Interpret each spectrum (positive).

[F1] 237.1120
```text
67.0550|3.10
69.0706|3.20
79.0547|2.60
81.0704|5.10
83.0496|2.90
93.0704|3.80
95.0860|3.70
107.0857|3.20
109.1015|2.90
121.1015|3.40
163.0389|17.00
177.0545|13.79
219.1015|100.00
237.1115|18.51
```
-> C13H17O4+; most likely C13H16O4 as [M+H]+. No structure assigned. Energy setting: 27.5.
Peak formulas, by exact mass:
- 237.1115 C13H17O4+ (precursor)
- 219.1015 C13H15O3+ (H2O lost)
- 177.0545 C10H9O3+ (C3H8O lost)
- 163.0389 C9H7O3+ (C4H10O lost)
- 81.0704 C6H9+

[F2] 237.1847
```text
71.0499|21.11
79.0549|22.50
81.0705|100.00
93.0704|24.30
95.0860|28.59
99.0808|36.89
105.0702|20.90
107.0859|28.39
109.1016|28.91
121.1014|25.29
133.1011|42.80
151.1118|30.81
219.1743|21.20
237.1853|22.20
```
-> The ion is C15H25O2+. Energy setting: 27.5.
Peak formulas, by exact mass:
- 237.1853 C15H25O2+ (precursor)
- 219.1743 C15H23O+ (H2O lost)
- 151.1118 C10H15O+ (C5H10O lost)
- 133.1011 C10H13+
- 121.1014 C9H13+
- 109.1016 C8H13+
- 107.0859 C8H11+
- 105.0702 C8H9+
- 99.0808 C6H11O+
- 95.0860 C7H11+
- 93.0704 C7H9+
- 81.0705 C6H9+
- 79.0549 C6H7+
- 71.0499 C4H7O+

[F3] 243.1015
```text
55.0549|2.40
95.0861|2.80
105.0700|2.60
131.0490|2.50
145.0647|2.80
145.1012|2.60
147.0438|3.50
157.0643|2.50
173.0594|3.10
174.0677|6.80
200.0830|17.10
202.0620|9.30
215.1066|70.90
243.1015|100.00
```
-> The ion is C15H15O3+. Energy setting: 27.5.
Peak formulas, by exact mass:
- 243.1015 C15H15O3+ (precursor)
- 215.1066 C14H15O2+ (CO lost)
- 202.0620 C12H10O3+•
- 200.0830 C13H12O2+•
- 173.0594 C11H9O2+ (C4H6O lost)
- 147.0438 C9H7O2+ (C6H8O lost)

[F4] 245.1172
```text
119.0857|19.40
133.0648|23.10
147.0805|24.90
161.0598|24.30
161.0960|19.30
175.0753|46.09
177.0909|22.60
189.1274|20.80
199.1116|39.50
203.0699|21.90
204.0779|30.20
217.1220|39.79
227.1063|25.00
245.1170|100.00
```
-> The ion is C15H17O3+. Energy setting: 27.5.
Peak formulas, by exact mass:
- 245.1170 C15H17O3+ (precursor)
- 227.1063 C15H15O2+ (H2O lost)
- 217.1220 C14H17O2+ (CO lost)
- 204.0779 C12H12O3+•
- 203.0699 C12H11O3+ (C3H6 lost)
- 199.1116 C14H15O+ (CH2O2 lost)
- 189.1274 C13H17O+ (C2O2 lost)
- 177.0909 C11H13O2+ (C4H4O lost)
- 175.0753 C11H11O2+ (C4H6O lost)
- 161.0960 C11H13O+ (C4H4O2 lost)
- 161.0598 C10H9O2+ (C5H8O lost)
- 147.0805 C10H11O+ (C5H6O2 lost)
- 133.0648 C9H9O+
- 119.0857 C9H11+

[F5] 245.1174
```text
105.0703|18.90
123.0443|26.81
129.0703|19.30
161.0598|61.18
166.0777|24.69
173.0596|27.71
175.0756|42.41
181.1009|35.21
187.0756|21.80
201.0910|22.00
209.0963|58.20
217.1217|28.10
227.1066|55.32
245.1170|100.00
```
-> The ion is C15H17O3+. Energy setting: 27.5.
Peak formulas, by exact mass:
- 245.1170 C15H17O3+ (precursor)
- 227.1066 C15H15O2+ (H2O lost)
- 217.1217 C14H17O2+ (CO lost)
- 209.0963 C15H13O+ (2 H2O lost)
- 201.0910 C13H13O2+ (C2H4O lost)
- 187.0756 C12H11O2+ (C3H6O lost)
- 181.1009 C14H13+ (CH2O2 + H2O lost)
- 175.0756 C11H11O2+ (C4H6O lost)
- 173.0596 C11H9O2+ (C4H8O lost)
- 166.0777 C13H10+•
- 161.0598 C10H9O2+ (C5H8O lost)
- 129.0703 C10H9+
- 123.0443 C7H7O2+
- 105.0703 C8H9+

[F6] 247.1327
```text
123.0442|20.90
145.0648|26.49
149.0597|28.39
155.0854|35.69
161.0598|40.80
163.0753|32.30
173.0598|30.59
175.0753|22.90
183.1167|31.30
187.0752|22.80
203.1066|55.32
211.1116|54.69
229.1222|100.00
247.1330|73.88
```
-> The ion is C15H19O3+. Energy setting: 27.5.
Peak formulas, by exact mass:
- 247.1330 C15H19O3+ (precursor)
- 229.1222 C15H17O2+ (H2O lost)
- 211.1116 C15H15O+ (2 H2O lost)
- 203.1066 C13H15O2+ (C2H4O lost)
- 187.0752 C12H11O2+ (C3H8O lost)
- 183.1167 C14H15+ (CH2O2 + H2O lost)
- 175.0753 C11H11O2+ (C4H8O lost)
- 173.0598 C11H9O2+ (C4H10O lost)
- 163.0753 C10H11O2+ (C5H8O lost)
- 161.0598 C10H9O2+ (C5H10O lost)
- 155.0854 C12H11+ (C3H8O3 lost)
- 149.0597 C9H9O2+ (C6H10O lost)
- 145.0648 C10H9O+
- 123.0442 C7H7O2+

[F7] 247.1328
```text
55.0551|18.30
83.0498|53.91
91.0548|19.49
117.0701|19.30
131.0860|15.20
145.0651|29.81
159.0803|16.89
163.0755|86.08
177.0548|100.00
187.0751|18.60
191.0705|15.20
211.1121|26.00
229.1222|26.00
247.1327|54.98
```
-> The ion is C15H19O3+. Energy setting: 27.5.
Peak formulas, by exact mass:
- 247.1327 C15H19O3+ (precursor)
- 229.1222 C15H17O2+ (H2O lost)
- 211.1121 C15H15O+ (2 H2O lost)
- 191.0705 C11H11O3+ (C4H8 lost)
- 187.0751 C12H11O2+ (C3H8O lost)
- 177.0548 C10H9O3+ (C5H10 lost)
- 163.0755 C10H11O2+ (C5H8O lost)
- 159.0803 C11H11O+ (C4H8O2 lost)
- 145.0651 C10H9O+
- 131.0860 C10H11+
- 117.0701 C9H9+
- 91.0548 C7H7+
- 83.0498 C5H7O+
- 55.0551 C4H7+

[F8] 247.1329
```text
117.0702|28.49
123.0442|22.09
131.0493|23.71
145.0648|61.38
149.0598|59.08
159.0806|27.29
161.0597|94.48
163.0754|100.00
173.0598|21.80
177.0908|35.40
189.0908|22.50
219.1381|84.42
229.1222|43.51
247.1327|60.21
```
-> The ion is C15H19O3+. Energy setting: 27.5.
Peak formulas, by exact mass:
- 247.1327 C15H19O3+ (precursor)
- 229.1222 C15H17O2+ (H2O lost)
- 219.1381 C14H19O2+ (CO lost)
- 189.0908 C12H13O2+ (C3H6O lost)
- 177.0908 C11H13O2+ (C4H6O lost)
- 173.0598 C11H9O2+ (C4H10O lost)
- 163.0754 C10H11O2+ (C5H8O lost)
- 161.0597 C10H9O2+ (C5H10O lost)
- 159.0806 C11H11O+ (C4H8O2 lost)
- 149.0598 C9H9O2+ (C6H10O lost)
- 145.0648 C10H9O+
- 131.0493 C9H7O+
- 123.0442 C7H7O2+
- 117.0702 C9H9+

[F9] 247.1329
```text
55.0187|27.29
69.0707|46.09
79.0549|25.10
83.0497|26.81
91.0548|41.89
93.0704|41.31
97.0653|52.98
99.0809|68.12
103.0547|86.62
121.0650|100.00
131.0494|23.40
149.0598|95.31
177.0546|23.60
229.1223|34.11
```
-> The ion is C15H19O3+. Energy setting: 27.5.
Peak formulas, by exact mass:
- 229.1223 C15H17O2+ (H2O lost)
- 177.0546 C10H9O3+ (C5H10 lost)
- 149.0598 C9H9O2+ (C6H10O lost)
- 131.0494 C9H7O+
- 121.0650 C8H9O+
- 103.0547 C8H7+
- 99.0809 C6H11O+
- 97.0653 C6H9O+
- 93.0704 C7H9+
- 91.0548 C7H7+
- 83.0497 C5H7O+
- 79.0549 C6H7+
- 69.0707 C5H9+
- 55.0187 C3H3O+

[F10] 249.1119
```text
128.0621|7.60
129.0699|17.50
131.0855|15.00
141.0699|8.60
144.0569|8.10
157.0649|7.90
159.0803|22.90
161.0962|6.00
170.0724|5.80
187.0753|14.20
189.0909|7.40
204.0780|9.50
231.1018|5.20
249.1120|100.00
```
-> The ion is C14H17O4+. Energy setting: 27.5.
Peak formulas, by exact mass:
- 249.1120 C14H17O4+ (precursor)
- 231.1018 C14H15O3+ (H2O lost)
- 204.0780 C12H12O3+•
- 189.0909 C12H13O2+ (C2H4O2 lost)
- 187.0753 C12H11O2+ (C2H6O2 lost)
- 170.0724 C12H10O+•
- 161.0962 C11H13O+ (C3H4O3 lost)
- 159.0803 C11H11O+ (C3H6O3 lost)
- 157.0649 C11H9O+ (C3H8O3 lost)
- 144.0569 C10H8O+•
- 141.0699 C11H9+
- 131.0855 C10H11+
- 129.0699 C10H9+
- 128.0621 C10H8+•

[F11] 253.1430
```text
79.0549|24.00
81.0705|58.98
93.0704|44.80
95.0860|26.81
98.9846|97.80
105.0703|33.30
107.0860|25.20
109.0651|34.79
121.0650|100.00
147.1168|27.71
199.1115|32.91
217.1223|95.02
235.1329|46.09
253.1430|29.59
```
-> The ion is C14H21O4+. Energy setting: 27.5.
Peak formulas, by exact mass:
- 253.1430 C14H21O4+ (precursor)
- 235.1329 C14H19O3+ (H2O lost)
- 217.1223 C14H17O2+ (2 H2O lost)
- 199.1115 C14H15O+ (3 H2O lost)
- 147.1168 C11H15+
- 121.0650 C8H9O+
- 109.0651 C7H9O+
- 107.0860 C8H11+
- 105.0703 C8H9+
- 95.0860 C7H11+
- 93.0704 C7H9+
- 81.0705 C6H9+
- 79.0549 C6H7+

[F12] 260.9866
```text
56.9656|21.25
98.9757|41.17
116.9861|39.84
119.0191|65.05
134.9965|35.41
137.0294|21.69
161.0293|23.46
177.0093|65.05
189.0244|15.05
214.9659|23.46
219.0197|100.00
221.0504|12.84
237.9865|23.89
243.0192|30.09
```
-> No confident match or formula. Energy setting: 27.5.

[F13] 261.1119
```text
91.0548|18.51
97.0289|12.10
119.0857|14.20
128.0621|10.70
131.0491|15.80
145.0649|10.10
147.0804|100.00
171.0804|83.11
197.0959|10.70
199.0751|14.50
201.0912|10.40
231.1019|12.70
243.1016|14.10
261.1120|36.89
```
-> The ion is C15H17O4+. Energy setting: 27.5.
Peak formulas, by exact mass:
- 261.1120 C15H17O4+ (precursor)
- 243.1016 C15H15O3+ (H2O lost)
- 231.1019 C14H15O3+ (CH2O lost)
- 201.0912 C13H13O2+ (C2H4O2 lost)
- 199.0751 C13H11O2+ (C2H6O2 lost)
- 197.0959 C14H13O+ (CH2O2 + H2O lost)
- 171.0804 C12H11O+ (C3H6O3 lost)
- 147.0804 C10H11O+
- 145.0649 C10H9O+
- 131.0491 C9H7O+
- 128.0621 C10H8+•
- 119.0857 C9H11+
- 97.0289 C5H5O2+
- 91.0548 C7H7+

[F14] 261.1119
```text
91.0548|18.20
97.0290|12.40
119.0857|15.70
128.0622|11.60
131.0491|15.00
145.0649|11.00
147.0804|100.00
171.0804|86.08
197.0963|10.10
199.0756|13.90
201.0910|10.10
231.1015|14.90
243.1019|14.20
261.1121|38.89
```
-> The ion is C15H17O4+. Energy setting: 27.5.
Peak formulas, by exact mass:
- 261.1121 C15H17O4+ (precursor)
- 243.1019 C15H15O3+ (H2O lost)
- 231.1015 C14H15O3+ (CH2O lost)
- 201.0910 C13H13O2+ (C2H4O2 lost)
- 199.0756 C13H11O2+ (C2H6O2 lost)
- 197.0963 C14H13O+ (CH2O2 + H2O lost)
- 171.0804 C12H11O+ (C3H6O3 lost)
- 147.0804 C10H11O+
- 145.0649 C10H9O+
- 131.0491 C9H7O+
- 128.0622 C10H8+•
- 119.0857 C9H11+
- 97.0290 C5H5O2+
- 91.0548 C7H7+

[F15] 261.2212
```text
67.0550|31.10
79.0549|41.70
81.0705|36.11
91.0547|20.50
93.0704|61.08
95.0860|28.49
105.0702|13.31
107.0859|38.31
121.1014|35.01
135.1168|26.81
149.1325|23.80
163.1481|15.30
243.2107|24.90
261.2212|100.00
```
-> The ion is C18H29O+. Energy setting: 27.5.
Peak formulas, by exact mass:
- 261.2212 C18H29O+ (precursor)
- 243.2107 C18H27+ (H2O lost)
- 163.1481 C12H19+ (C6H10O lost)
- 149.1325 C11H17+
- 135.1168 C10H15+
- 121.1014 C9H13+
- 107.0859 C8H11+
- 105.0702 C8H9+
- 95.0860 C7H11+
- 93.0704 C7H9+
- 91.0547 C7H7+
- 81.0705 C6H9+
- 79.0549 C6H7+
- 67.0550 C5H7+

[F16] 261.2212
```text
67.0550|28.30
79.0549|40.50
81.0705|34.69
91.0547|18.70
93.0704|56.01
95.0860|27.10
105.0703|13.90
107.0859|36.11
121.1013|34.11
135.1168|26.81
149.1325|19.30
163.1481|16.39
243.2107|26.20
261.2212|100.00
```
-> The ion is C18H29O+. Energy setting: 27.5.
Peak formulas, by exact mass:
- 261.2212 C18H29O+ (precursor)
- 243.2107 C18H27+ (H2O lost)
- 163.1481 C12H19+ (C6H10O lost)
- 149.1325 C11H17+
- 135.1168 C10H15+
- 121.1013 C9H13+
- 107.0859 C8H11+
- 105.0703 C8H9+
- 95.0860 C7H11+
- 93.0704 C7H9+
- 91.0547 C7H7+
- 81.0705 C6H9+
- 79.0549 C6H7+
- 67.0550 C5H7+

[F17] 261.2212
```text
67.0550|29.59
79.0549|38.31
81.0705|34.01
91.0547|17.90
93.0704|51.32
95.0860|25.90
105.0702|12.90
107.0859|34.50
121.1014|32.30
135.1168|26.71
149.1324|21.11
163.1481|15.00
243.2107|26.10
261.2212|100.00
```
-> The ion is C18H29O+. Energy setting: 27.5.
Peak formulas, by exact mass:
- 261.2212 C18H29O+ (precursor)
- 243.2107 C18H27+ (H2O lost)
- 163.1481 C12H19+ (C6H10O lost)
- 149.1324 C11H17+
- 135.1168 C10H15+
- 121.1014 C9H13+
- 107.0859 C8H11+
- 105.0702 C8H9+
- 95.0860 C7H11+
- 93.0704 C7H9+
- 91.0547 C7H7+
- 81.0705 C6H9+
- 79.0549 C6H7+
- 67.0550 C5H7+

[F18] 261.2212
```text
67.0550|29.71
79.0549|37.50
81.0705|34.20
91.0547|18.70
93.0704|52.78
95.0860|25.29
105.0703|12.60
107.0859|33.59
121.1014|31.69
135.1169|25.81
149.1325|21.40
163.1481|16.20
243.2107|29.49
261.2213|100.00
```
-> The ion is C18H29O+. Energy setting: 27.5.
Peak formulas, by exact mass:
- 261.2213 C18H29O+ (precursor)
- 243.2107 C18H27+ (H2O lost)
- 163.1481 C12H19+ (C6H10O lost)
- 149.1325 C11H17+
- 135.1169 C10H15+
- 121.1014 C9H13+
- 107.0859 C8H11+
- 105.0703 C8H9+
- 95.0860 C7H11+
- 93.0704 C7H9+
- 91.0547 C7H7+
- 81.0705 C6H9+
- 79.0549 C6H7+
- 67.0550 C5H7+

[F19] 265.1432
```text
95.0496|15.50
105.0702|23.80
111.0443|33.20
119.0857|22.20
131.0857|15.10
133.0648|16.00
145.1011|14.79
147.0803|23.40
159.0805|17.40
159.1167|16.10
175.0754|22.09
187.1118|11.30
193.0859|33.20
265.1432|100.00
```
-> The ion is C15H21O4+. Energy setting: 27.5.
Peak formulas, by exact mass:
- 265.1432 C15H21O4+ (precursor)
- 193.0859 C11H13O3+ (C4H8O lost)
- 187.1118 C13H15O+ (C2H6O3 lost)
- 175.0754 C11H11O2+ (C4H10O2 lost)
- 159.1167 C12H15+
- 159.0805 C11H11O+
- 147.0803 C10H11O+
- 145.1011 C11H13+
- 133.0648 C9H9O+
- 131.0857 C10H11+
- 119.0857 C9H11+
- 111.0443 C6H7O2+
- 105.0702 C8H9+
- 95.0496 C6H7O+

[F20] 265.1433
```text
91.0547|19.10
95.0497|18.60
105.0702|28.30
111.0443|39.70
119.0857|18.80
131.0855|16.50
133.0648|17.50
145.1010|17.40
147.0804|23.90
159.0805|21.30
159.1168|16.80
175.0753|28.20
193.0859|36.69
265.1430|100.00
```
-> The ion is C15H21O4+. Energy setting: 27.5.
Peak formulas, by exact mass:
- 265.1430 C15H21O4+ (precursor)
- 193.0859 C11H13O3+ (C4H8O lost)
- 175.0753 C11H11O2+ (C4H10O2 lost)
- 159.1168 C12H15+
- 159.0805 C11H11O+
- 147.0804 C10H11O+
- 145.1010 C11H13+
- 133.0648 C9H9O+
- 131.0855 C10H11+
- 119.0857 C9H11+
- 111.0443 C6H7O2+
- 105.0702 C8H9+
- 95.0497 C6H7O+
- 91.0547 C7H7+

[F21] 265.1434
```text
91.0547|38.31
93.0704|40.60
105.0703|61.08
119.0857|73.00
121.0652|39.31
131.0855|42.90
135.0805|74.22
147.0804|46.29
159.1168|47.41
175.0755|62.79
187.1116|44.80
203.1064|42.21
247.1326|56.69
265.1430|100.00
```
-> Level 4: C15H21O4+. Energy setting: 27.5.
Peak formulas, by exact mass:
- 265.1430 C15H21O4+ (precursor)
- 247.1326 C15H19O3+ (H2O lost)
- 203.1064 C13H15O2+ (C2H6O2 lost)
- 187.1116 C13H15O+ (C2H6O3 lost)
- 175.0755 C11H11O2+ (C4H10O2 lost)
- 159.1168 C12H15+
- 147.0804 C10H11O+
- 135.0805 C9H11O+
- 131.0855 C10H11+
- 121.0652 C8H9O+
- 119.0857 C9H11+
- 105.0703 C8H9+
- 93.0704 C7H9+
- 91.0547 C7H7+

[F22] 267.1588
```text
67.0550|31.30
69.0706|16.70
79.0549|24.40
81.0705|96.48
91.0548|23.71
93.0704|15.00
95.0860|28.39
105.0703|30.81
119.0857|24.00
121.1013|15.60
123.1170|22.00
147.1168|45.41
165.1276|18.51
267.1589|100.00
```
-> The ion is C15H23O4+. Energy setting: 27.5.
Peak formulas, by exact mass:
- 267.1589 C15H23O4+ (precursor)
- 165.1276 C11H17O+
- 147.1168 C11H15+
- 123.1170 C9H15+
- 121.1013 C9H13+
- 119.0857 C9H11+
- 105.0703 C8H9+
- 95.0860 C7H11+
- 93.0704 C7H9+
- 91.0548 C7H7+
- 81.0705 C6H9+
- 79.0549 C6H7+
- 69.0706 C5H9+
- 67.0550 C5H7+

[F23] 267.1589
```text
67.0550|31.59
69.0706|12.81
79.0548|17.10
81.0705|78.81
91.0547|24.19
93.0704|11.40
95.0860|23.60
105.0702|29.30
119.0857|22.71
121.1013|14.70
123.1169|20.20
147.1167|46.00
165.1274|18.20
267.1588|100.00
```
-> The ion is C15H23O4+. Energy setting: 27.5.
Peak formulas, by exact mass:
- 267.1588 C15H23O4+ (precursor)
- 165.1274 C11H17O+
- 147.1167 C11H15+
- 123.1169 C9H15+
- 121.1013 C9H13+
- 119.0857 C9H11+
- 105.0702 C8H9+
- 95.0860 C7H11+
- 93.0704 C7H9+
- 91.0547 C7H7+
- 81.0705 C6H9+
- 79.0548 C6H7+
- 69.0706 C5H9+
- 67.0550 C5H7+

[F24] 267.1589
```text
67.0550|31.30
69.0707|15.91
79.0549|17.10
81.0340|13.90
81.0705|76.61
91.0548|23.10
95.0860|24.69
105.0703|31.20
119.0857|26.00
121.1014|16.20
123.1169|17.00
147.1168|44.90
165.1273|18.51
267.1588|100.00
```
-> The ion is C15H23O4+. Energy setting: 27.5.
Peak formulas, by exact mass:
- 267.1588 C15H23O4+ (precursor)
- 165.1273 C11H17O+
- 147.1168 C11H15+
- 123.1169 C9H15+
- 121.1014 C9H13+
- 119.0857 C9H11+
- 105.0703 C8H9+
- 95.0860 C7H11+
- 91.0548 C7H7+
- 81.0705 C6H9+
- 81.0340 C5H5O+
- 79.0549 C6H7+
- 69.0707 C5H9+
- 67.0550 C5H7+

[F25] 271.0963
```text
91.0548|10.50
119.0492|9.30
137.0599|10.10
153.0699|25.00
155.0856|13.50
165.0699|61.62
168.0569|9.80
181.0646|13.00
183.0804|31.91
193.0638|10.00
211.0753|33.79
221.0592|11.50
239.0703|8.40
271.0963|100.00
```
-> C16H15O4+; most likely C16H14O4 as [M+H]+. No structure assigned. Energy setting: 27.5.
Peak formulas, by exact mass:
- 271.0963 C16H15O4+ (precursor)
- 239.0703 C15H11O3+ (CH4O lost)
- 221.0592 C15H9O2+ (CH6O2 lost)
- 211.0753 C14H11O2+ (C2H4O2 lost)
- 183.0804 C13H11O+ (C3H4O3 lost)
- 181.0646 C13H9O+ (C3H6O3 lost)
- 168.0569 C12H8O+•
- 165.0699 C13H9+
- 155.0856 C12H11+
- 153.0699 C12H9+
- 137.0599 C8H9O2+
- 119.0492 C8H7O+
- 91.0548 C7H7+
Possible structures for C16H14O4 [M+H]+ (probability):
- 9% COc1cc(C=Cc2ccc(O)c(C=O)c2)ccc1O
- 4% COc1cc(C=Cc2ccc(O)cc2)cc(C=O)c1O (in silico)
- 87% something else

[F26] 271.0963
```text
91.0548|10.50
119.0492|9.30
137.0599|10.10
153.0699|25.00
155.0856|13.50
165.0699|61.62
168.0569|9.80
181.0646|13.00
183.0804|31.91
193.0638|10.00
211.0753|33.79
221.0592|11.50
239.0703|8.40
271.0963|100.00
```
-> C16H15O4+; most likely C16H14O4 as [M+H]+. No structure assigned. Energy setting: 27.5.
Peak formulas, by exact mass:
- 271.0963 C16H15O4+ (precursor)
- 239.0703 C15H11O3+ (CH4O lost)
- 221.0592 C15H9O2+ (CH6O2 lost)
- 211.0753 C14H11O2+ (C2H4O2 lost)
- 183.0804 C13H11O+ (C3H4O3 lost)
- 181.0646 C13H9O+ (C3H6O3 lost)
- 168.0569 C12H8O+•
- 165.0699 C13H9+
- 155.0856 C12H11+
- 153.0699 C12H9+
- 137.0599 C8H9O2+
- 119.0492 C8H7O+
- 91.0548 C7H7+
Possible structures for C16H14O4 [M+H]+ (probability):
- 9% COc1cc(C=Cc2ccc(O)c(C=O)c2)ccc1O
- 4% COc1cc(C=Cc2ccc(O)cc2)cc(C=O)c1O (in silico)
- 87% something else

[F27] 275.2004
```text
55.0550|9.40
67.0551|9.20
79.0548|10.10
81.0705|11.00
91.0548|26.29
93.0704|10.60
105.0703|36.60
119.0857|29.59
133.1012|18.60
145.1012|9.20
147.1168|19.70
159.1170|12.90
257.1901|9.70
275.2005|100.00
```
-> The ion is C18H27O2+. Class: Fatty Acyls. Energy setting: 27.5.
Peak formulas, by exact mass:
- 275.2005 C18H27O2+ (precursor)
- 257.1901 C18H25O+ (H2O lost)
- 159.1170 C12H15+
- 147.1168 C11H15+
- 145.1012 C11H13+
- 133.1012 C10H13+
- 119.0857 C9H11+
- 105.0703 C8H9+
- 93.0704 C7H9+
- 91.0548 C7H7+
- 81.0705 C6H9+
- 79.0548 C6H7+
- 67.0551 C5H7+
- 55.0550 C4H7+

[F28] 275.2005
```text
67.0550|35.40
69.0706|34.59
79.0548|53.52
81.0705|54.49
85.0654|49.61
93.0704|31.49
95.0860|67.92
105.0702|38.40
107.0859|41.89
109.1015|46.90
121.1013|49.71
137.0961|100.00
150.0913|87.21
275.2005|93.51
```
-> The ion is C18H27O2+. Energy setting: 27.5.
Peak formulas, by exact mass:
- 275.2005 C18H27O2+ (precursor)
- 137.0961 C9H13O+
- 121.1013 C9H13+
- 109.1015 C8H13+
- 107.0859 C8H11+
- 105.0702 C8H9+
- 95.0860 C7H11+
- 93.0704 C7H9+
- 85.0654 C5H9O+
- 81.0705 C6H9+
- 79.0548 C6H7+
- 69.0706 C5H9+
- 67.0550 C5H7+
Possible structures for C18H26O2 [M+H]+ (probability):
- 6% CC(=O)CCC=C(C)C=CC1C(C)=CC(=O)CC1(C)C
- 4% CC(=O)C=CC=C(C)C=CC1=C(C)C(O)CCC1(C)C
- 4% CC(=O)C=CC=C(C)C=CC12OC1(C)CCCC2(C)C
- 86% something else

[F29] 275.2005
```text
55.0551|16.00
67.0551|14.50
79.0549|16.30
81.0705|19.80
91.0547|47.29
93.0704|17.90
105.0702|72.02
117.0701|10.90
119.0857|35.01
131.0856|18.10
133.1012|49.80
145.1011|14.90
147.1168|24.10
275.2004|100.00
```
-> The ion is C18H27O2+. Class: Fatty Acyls. Energy setting: 27.5.
Peak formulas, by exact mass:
- 275.2004 C18H27O2+ (precursor)
- 147.1168 C11H15+
- 145.1011 C11H13+
- 133.1012 C10H13+
- 131.0856 C10H11+
- 119.0857 C9H11+
- 117.0701 C9H9+
- 105.0702 C8H9+
- 93.0704 C7H9+
- 91.0547 C7H7+
- 81.0705 C6H9+
- 79.0549 C6H7+
- 67.0551 C5H7+
- 55.0551 C4H7+

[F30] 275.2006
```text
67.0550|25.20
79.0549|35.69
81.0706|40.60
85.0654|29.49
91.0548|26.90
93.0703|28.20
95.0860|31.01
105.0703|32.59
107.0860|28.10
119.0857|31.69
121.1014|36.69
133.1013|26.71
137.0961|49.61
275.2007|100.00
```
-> The ion is C18H27O2+. Energy setting: 27.5.
Peak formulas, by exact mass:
- 275.2007 C18H27O2+ (precursor)
- 137.0961 C9H13O+
- 133.1013 C10H13+
- 121.1014 C9H13+
- 119.0857 C9H11+
- 107.0860 C8H11+
- 105.0703 C8H9+
- 95.0860 C7H11+
- 93.0703 C7H9+
- 91.0548 C7H7+
- 85.0654 C5H9O+
- 81.0706 C6H9+
- 79.0549 C6H7+
- 67.0550 C5H7+

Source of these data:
Organism listed for the study: Lespedeza thunbergii subsp. Formosa
Instrument: Q Exactive
Study: Reference metabolome of Lespedeza thunbergii subsp. Formosa, several tissues, redundant spectra removed
